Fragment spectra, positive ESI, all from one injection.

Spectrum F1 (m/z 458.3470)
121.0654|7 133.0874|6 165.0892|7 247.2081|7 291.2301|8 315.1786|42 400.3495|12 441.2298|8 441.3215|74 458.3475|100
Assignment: Ion C25H48NO6+, likely [M+NH4]+ of C25H44O6; structure open. Class: Benzene and substituted derivatives. Retention time: 92 s.
Candidates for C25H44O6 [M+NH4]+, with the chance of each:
CCCCCCC(C)(C)c1ccc(OCCOCCOCCOCCOCCO)cc1, p=0.50
CCCCCCCCCc1ccc(OCCOCCOCCOCCOCCO)cc1, p=0.06
CCC(C)CCC(CC)c1ccc(OCCOCCOCCOCCOCCO)cc1, p=0.04
CCCCCC(C)(CC)c1ccc(OCCOCCOCCOCCOCCO)cc1, p=0.04
other, p=0.36
Peak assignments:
121.0654: C8H9O+
315.1786: C16H27O6+
441.3215: C25H45O6+ (NH3 lost)
458.3475: C25H48NO6+ (precursor)

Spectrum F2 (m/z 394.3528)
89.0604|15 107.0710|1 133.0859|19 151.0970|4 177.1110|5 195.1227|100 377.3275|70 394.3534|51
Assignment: Ion C21H48NO5+, likely [M+NH4]+ of C21H44O5; structure open. Class: Organooxygen compounds. Retention time: 130 s.
Candidates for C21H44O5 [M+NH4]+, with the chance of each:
2-[2-[2-(2-tridecoxyethoxy)ethoxy]ethoxy]ethanol, CCCCCCCCCCCCCOCCOCCOCCOCCO, p=0.26
2-[2-[2-[2-(11-methyldodecoxy)ethoxy]ethoxy]ethoxy]ethanol, CC(C)CCCCCCCCCCOCCOCCOCCOCCO, p=0.03
other, p=0.71
Peak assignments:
151.0970: C6H15O4+
195.1227: C8H19O5+
377.3275: C21H45O5+ (NH3 lost)
394.3534: C21H48NO5+ (precursor)

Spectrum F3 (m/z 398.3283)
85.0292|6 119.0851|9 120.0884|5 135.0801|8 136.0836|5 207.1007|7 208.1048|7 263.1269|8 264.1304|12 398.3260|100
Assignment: Level 3: CAR 16:1 | C23H43NO4 | [M+H]+. Double-bond position and branching are not determined. Retention time: 65 s.
Peak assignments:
85.0292: C4H5O2+
119.0851: C9H11+
135.0801: C9H11O+
207.1007: C12H15O3+
398.3260: C23H44NO4+ (precursor)

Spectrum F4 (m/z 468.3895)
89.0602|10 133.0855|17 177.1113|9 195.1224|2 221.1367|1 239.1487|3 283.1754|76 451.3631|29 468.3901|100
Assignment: Ion C24H54NO7+, likely [M+NH4]+ of C24H50O7; structure open. Class: Organooxygen compounds. Retention time: 98 s.
Candidates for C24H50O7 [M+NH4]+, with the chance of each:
Hexaethylene glycol monododecyl ether, CCCCCCCCCCCCOCCOCCOCCOCCOCCOCCO, p=0.45
CCCCCCCCCCC(C)OCCOCCOCCOCCOCCOCCO (in silico), p=0.04
CCCCCCCC(CCCC)OCCOCCOCCOCCOCCOCCO, p=0.03
other, p=0.48
Peak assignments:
283.1754: C12H27O7+
451.3631: C24H51O7+ (NH3 lost)
468.3901: C24H54NO7+ (precursor)

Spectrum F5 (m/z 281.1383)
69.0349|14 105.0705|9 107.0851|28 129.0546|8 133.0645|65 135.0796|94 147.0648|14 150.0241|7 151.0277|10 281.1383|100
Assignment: The ion is C15H21O5+. Retention time: 46 s.
Peak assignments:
105.0705: C8H9+
107.0851: C8H11+
129.0546: C6H9O3+
133.0645: C9H9O+
135.0796: C9H11O+
147.0648: C6H11O4+
281.1383: C15H21O5+ (precursor)

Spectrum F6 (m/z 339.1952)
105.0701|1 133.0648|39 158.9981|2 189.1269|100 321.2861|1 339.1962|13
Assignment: The ion is C22H27O3+. Retention time: 92 s.
Peak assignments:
133.0648: C9H9O+
189.1269: C13H17O+
339.1962: C22H27O3+ (precursor)

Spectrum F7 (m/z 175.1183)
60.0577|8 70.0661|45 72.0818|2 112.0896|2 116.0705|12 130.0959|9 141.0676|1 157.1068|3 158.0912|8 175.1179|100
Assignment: Putatively Arginine (C6H14N4O2, [M+H]+): N=C(N)NCCCC(N)C(=O)O. Belongs to Organic acids and derivatives / Carboxylic acids and derivatives. Retention time: 5 s.
Peak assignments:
116.0705: C5H10NO2+ (piece *CCCC(N)C(=O)O)
158.0912: C6H12N3O2+ (NH3 lost)
175.1179: C6H15N4O2+ (precursor)

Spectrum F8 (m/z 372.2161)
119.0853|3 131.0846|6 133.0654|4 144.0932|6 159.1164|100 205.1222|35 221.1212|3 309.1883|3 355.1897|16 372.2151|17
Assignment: Ion C22H30NO4+, likely [M+NH4]+ of C22H26O4; structure open. Retention time: 90 s.
Peak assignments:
131.0846: C10H11+
159.1164: C12H15+
205.1222: C13H17O2+
355.1897: C22H27O4+ (NH3 lost)
372.2151: C22H30NO4+ (precursor)

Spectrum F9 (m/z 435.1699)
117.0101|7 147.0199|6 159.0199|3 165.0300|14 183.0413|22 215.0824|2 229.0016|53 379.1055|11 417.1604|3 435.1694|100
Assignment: Ion C19H33O7P2+, likely [M+H]+ of C19H32O7P2; structure open. Class: Benzene and substituted derivatives. Retention time: 112 s.
Candidates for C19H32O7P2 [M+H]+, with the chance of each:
CC(C)(C)c1ccc(OP2OCC(CO)(COP(O)O)CO2)c(C(C)(C)C)c1 (in silico), p=0.20
other, p=0.80
Peak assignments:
147.0199: C5H8O3P+
159.0199: C6H8O3P+
165.0300: C5H10O4P+
229.0016: C5H11O6P2+
379.1055: C15H25O7P2+ (C4H8 lost)
417.1604: C19H31O6P2+ (H2O lost)
435.1694: C19H33O7P2+ (precursor)

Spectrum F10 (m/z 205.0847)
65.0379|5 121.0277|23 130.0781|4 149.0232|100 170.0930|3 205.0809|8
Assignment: The ion is C12H13O3+. Retention time: 61 s.
Candidates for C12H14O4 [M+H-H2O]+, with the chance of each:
Diethyl phthalate, CCOC(=O)c1ccccc1C(=O)OCC, p=0.11
other, p=0.89
Peak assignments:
65.0379: C5H5+
121.0277: C7H5O2+ (C5H8O lost)
149.0232: C8H5O3+ (C4H8 lost)

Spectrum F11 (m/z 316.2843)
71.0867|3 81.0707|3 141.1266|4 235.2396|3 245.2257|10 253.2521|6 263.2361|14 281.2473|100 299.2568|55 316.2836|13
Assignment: Ion C18H38NO3+, likely [M+NH4]+ of C18H34O3; structure open. Class: Fatty Acyls. Retention time: 64 s.
Candidates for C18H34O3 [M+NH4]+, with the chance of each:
10-Oxooctadecanoic acid, CCCCCCCCC(=O)CCCCCCCCC(=O)O, p=0.19
FA 18:1+1O, CCCCCCCCC1OC1CCCCCCCC(=O)O, p=0.13
9-Oxooctadecanoic acid, CCCCCCCCCC(=O)CCCCCCCC(=O)O, p=0.10
8-oxo-octadecanoic acid, CCCCCCCCCCC(=O)CCCCCCC(=O)O, p=0.03
12-Oxooctadecanoic acid, CCCCCCC(=O)CCCCCCCCCCC(=O)O, p=0.03
other, p=0.52
Peak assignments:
245.2257: C18H29+ (H9NO3 lost)
253.2521: C17H33O+ (CH5NO2 lost)
263.2361: C18H31O+ (2 H2O + NH3 lost)
281.2473: C18H33O2+ (H2O + NH3 lost)
299.2568: C18H35O3+ (NH3 lost)
316.2836: C18H38NO3+ (precursor)

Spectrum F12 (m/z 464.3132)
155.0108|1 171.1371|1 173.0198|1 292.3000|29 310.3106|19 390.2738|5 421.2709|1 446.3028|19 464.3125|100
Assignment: Lipid LPE O-18:2 (C23H46NO6P, [M+H]+); chains and positions are not fixed. Retention time: 131 s.
Peak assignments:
292.3000: C20H38N+
310.3106: C20H40NO+
390.2738: C20H41NO4P+ (C3H6O2 lost)
446.3028: C23H45NO5P+ (H2O lost)
464.3125: C23H47NO6P+ (precursor)

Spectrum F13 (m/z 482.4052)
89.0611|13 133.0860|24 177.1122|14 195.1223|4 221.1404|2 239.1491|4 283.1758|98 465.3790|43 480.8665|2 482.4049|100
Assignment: Ion C25H56NO7+, likely [M+NH4]+ of C25H52O7; structure open. Class: Organooxygen compounds. Retention time: 125 s.
Candidates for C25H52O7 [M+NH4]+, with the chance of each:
CCCCCCCCCCCCCOCCOCCOCCOCCOCCOCCO, p=0.22
CCCCCCCCCCCC(C)OCCOCCOCCOCCOCCOCCO (in silico), p=0.10
other, p=0.68
Peak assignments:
239.1491: C10H23O6+
283.1758: C12H27O7+
465.3790: C25H53O7+ (NH3 lost)
482.4049: C25H56NO7+ (precursor)

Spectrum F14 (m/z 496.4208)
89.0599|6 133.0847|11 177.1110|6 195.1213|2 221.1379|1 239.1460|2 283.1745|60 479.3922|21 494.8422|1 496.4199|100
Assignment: Ion C26H58NO7+, likely [M+NH4]+ of C26H54O7; structure open. Class: Organooxygen compounds. Retention time: 144 s.
Candidates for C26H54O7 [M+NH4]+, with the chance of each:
3,6,9,12,15,18-Hexaoxadotriacontan-1-ol, CCCCCCCCCCCCCCOCCOCCOCCOCCOCCOCCO, p=0.30
CCCCCCCCCCCCC(C)OCCOCCOCCOCCOCCOCCO (in silico), p=0.07
other, p=0.63
Peak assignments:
283.1745: C12H27O7+
479.3922: C26H55O7+ (NH3 lost)
496.4199: C26H58NO7+ (precursor)

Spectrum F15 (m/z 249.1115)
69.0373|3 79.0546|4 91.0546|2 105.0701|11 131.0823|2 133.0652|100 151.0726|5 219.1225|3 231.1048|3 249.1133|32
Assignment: The ion is C14H17O4+. Retention time: 76 s.
Peak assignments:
79.0546: C6H7+
105.0701: C8H9+
133.0652: C9H9O+
249.1133: C14H17O4+ (precursor)

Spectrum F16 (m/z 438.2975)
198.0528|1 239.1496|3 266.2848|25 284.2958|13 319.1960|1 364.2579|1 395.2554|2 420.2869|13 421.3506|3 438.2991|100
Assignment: C21H44NO6P, [M+H]+: LPE O-16:1 or an isomer (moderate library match). Class: ether lysophosphatidylethanolamine. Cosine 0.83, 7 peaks. Retention time: 117 s.
Peak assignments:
198.0528: C5H13NO5P+
266.2848: C18H36N+
284.2958: C18H38NO+
420.2869: C21H43NO5P+ (H2O lost)
438.2991: C21H45NO6P+ (precursor)

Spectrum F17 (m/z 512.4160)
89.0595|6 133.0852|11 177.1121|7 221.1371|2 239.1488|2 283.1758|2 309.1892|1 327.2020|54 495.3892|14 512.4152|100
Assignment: Ion C26H58NO8+, likely [M+NH4]+ of C26H54O8; structure open. Class: Organooxygen compounds. Retention time: 95 s.
Candidates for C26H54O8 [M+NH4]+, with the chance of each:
Dodecylheptaglycol, CCCCCCCCCCCCOCCOCCOCCOCCOCCOCCOCCO, p=0.18
CCCCCCCCCCC(C)OCCOCCOCCOCCOCCOCCOCCO (in silico), p=0.07
CCCCCCCC(CCCC)OCCOCCOCCOCCOCCOCCOCCO, p=0.06
other, p=0.69
Peak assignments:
89.0595: C4H9O2+
133.0852: C6H13O3+
177.1121: C8H17O4+
327.2020: C14H31O8+
495.3892: C26H55O8+ (NH3 lost)
512.4152: C26H58NO8+ (precursor)

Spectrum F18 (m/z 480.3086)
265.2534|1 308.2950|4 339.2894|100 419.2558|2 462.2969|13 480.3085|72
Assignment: [M+H]+ of LPE 18:1, C23H46NO7P (rule-based lipid annotation). Retention time: 108 s.
Peak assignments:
339.2894: C21H39O3+
462.2969: C23H45NO6P+ (H2O lost)
480.3085: C23H47NO7P+ (precursor)

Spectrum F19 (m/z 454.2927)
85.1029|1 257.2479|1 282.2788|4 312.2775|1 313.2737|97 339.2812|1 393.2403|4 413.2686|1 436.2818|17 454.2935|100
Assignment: Fragments are those of a lysophosphatidylethanolamine. Mass fits LPE 16:0, C21H44NO7P, as [M+H]+. Retention time: 98 s.
Peak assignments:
313.2737: C19H37O3+
393.2403: C19H38O6P+ (C2H7NO lost)
436.2818: C21H43NO6P+ (H2O lost)
454.2935: C21H45NO7P+ (precursor)

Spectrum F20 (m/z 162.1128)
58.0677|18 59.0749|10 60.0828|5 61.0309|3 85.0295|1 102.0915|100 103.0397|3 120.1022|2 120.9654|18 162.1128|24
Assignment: The ion is C7H16NO3+. Retention time: 23 s.
Peak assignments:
102.0915: C5H12NO+ (C2H4O2 lost)
162.1128: C7H16NO3+ (precursor)

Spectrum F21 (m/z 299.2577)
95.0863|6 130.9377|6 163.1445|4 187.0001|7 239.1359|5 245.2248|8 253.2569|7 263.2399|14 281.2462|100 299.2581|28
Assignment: Ion C18H35O3+, likely [M+H]+ of C18H34O3; structure open. Class: Fatty Acyls. Retention time: 58 s.
Candidates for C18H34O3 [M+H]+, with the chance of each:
10-Oxooctadecanoic acid, CCCCCCCCC(=O)CCCCCCCCC(=O)O, p=0.16
FA 18:1+1O, CCCCCCCCC1OC1CCCCCCCC(=O)O, p=0.07
9-Oxooctadecanoic acid, CCCCCCCCCC(=O)CCCCCCCC(=O)O, p=0.04
8-oxo-octadecanoic acid, CCCCCCCCCCC(=O)CCCCCCC(=O)O, p=0.04
other, p=0.69
Peak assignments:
95.0863: C7H11+
245.2248: C18H29+ (3 H2O lost)
281.2462: C18H33O2+ (H2O lost)
299.2581: C18H35O3+ (precursor)

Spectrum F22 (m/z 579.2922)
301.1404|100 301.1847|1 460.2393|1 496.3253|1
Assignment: The ion is C32H44NaO8+. Retention time: 96 s.
Peak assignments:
301.1404: C16H22NaO4+

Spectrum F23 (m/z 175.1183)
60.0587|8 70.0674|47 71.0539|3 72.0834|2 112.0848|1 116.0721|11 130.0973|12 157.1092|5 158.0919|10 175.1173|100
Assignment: [M+H]+ of Arginine (C6H14N4O2); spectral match. N=C(N)NCCCC(N)C(=O)O. (Carboxylic acids and derivatives). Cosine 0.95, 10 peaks. Retention time: 84 s.
Peak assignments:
130.0973: C5H12N3O+ (CH3NO lost)
158.0919: C6H12N3O2+ (NH3 lost)
175.1173: C6H15N4O2+ (precursor)

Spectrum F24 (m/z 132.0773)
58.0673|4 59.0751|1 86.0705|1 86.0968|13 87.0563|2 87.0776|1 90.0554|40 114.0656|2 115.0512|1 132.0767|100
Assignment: Creatine, CN(CC(=O)O)C(=N)N; C4H9N3O2, [M+H]+. No standard was run. Class: Carboxylic acids and derivatives. Retention time: 22 s.
Candidates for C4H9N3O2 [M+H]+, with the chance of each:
Creatine, CN(CC(=O)O)C(=N)N, p=0.93
other, p=0.07
Peak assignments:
90.0554: C3H8NO2+ (CH2N2 lost)
114.0656: C4H8N3O+ (H2O lost)
132.0767: C4H10N3O2+ (precursor)

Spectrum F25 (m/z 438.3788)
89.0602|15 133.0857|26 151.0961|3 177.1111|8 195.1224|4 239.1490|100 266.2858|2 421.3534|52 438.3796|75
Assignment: Ion C23H52NO6+, likely [M+NH4]+ of C23H48O6; structure open. Class: Organooxygen compounds. Retention time: 127 s.
Candidates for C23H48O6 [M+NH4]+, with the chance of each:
2-[2-[2-[2-(2-tridecoxyethoxy)ethoxy]ethoxy]ethoxy]ethanol, CCCCCCCCCCCCCOCCOCCOCCOCCOCCO, p=0.20
CCCCCCCCCCCC(C)OCCOCCOCCOCCOCCO (in silico), p=0.08
CC(C)CC(C)CCCC(C)CCOCCOCCOCCOCCOCCO, p=0.03
other, p=0.69
Peak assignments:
239.1490: C10H23O6+
421.3534: C23H49O6+ (NH3 lost)
438.3796: C23H52NO6+ (precursor)

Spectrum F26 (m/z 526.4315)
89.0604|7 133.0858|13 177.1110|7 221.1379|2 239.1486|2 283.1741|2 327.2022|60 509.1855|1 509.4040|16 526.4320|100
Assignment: Ion C27H60NO8+, likely [M+NH4]+ of C27H56O8; structure open. Class: Organooxygen compounds. Retention time: 116 s.
Peak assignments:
327.2022: C14H31O8+
509.4040: C27H57O8+ (NH3 lost)
526.4320: C27H60NO8+ (precursor)

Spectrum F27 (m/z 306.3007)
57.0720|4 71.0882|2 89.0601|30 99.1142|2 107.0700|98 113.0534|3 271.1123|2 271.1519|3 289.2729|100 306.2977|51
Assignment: Ion C17H40NO3+, likely [M+NH4]+ of C17H36O3; structure open. Class: Organooxygen compounds. Retention time: 143 s.
Candidates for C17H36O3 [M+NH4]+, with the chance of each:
2-(2-tridecoxyethoxy)ethanol, CCCCCCCCCCCCCOCCOCCO, p=0.44
2-[2-(11-methyldodecoxy)ethoxy]ethanol, CC(C)CCCCCCCCCCOCCOCCO, p=0.03
other, p=0.53
Peak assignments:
107.0700: C4H11O3+
289.2729: C17H37O3+ (NH3 lost)
306.2977: C17H40NO3+ (precursor)

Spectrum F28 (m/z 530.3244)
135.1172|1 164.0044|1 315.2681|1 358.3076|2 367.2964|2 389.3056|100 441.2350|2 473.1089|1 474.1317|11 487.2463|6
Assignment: lysophosphatidylethanolamine; LPE 22:4; C27H48NO7P; [M+H]+. Retention time: 106 s.
Peak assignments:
389.3056: C25H41O3+

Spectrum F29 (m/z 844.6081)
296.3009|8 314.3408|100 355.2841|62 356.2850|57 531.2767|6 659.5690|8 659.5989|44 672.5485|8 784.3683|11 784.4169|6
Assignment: Lipid: PS 40:2 (C46H86NO10P, [M+H]+). Sum composition; the individual chains are not resolved. Retention time: 134 s.
Peak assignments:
314.3408: C20H44NO+
355.2841: C21H39O4+
659.5989: C43H79O4+

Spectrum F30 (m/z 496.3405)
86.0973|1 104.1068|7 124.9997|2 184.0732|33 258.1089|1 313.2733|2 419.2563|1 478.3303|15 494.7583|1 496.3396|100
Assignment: LPC 16:0, C24H50NO7P, [M+H]+; lysophosphatidylcholine by its class-specific fragments. Retention time: 95 s.
Peak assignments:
104.1068: C5H14NO+
124.9997: C2H6O4P+
184.0732: C5H15NO4P+
313.2733: C19H37O3+
478.3303: C24H49NO6P+ (H2O lost)
496.3396: C24H51NO7P+ (precursor)

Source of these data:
Run type: pooled QC
Title: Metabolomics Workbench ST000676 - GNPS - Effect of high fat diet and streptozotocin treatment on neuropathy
